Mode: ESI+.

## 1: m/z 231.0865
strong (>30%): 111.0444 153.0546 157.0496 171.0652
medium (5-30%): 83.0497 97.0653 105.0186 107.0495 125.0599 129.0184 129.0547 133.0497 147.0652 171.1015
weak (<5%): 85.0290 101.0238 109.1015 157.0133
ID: Composition C10H15O6+; not identified further. RT 17.3 min.

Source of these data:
Species: Aspergillus nidulans
Mass spectrometer: Q Exactive
Preparation in this study: Organic solvent extracts of fungal cultures analysed by LC-MS/MS on a Q Exactive.
Genotype: wild type
Strain: FGSC A4
Extract: organic solvent extract
Dataset: Effect of HDAC inhibition on metabolome of Aspergillus nidulans and discovery of many aspercryptins
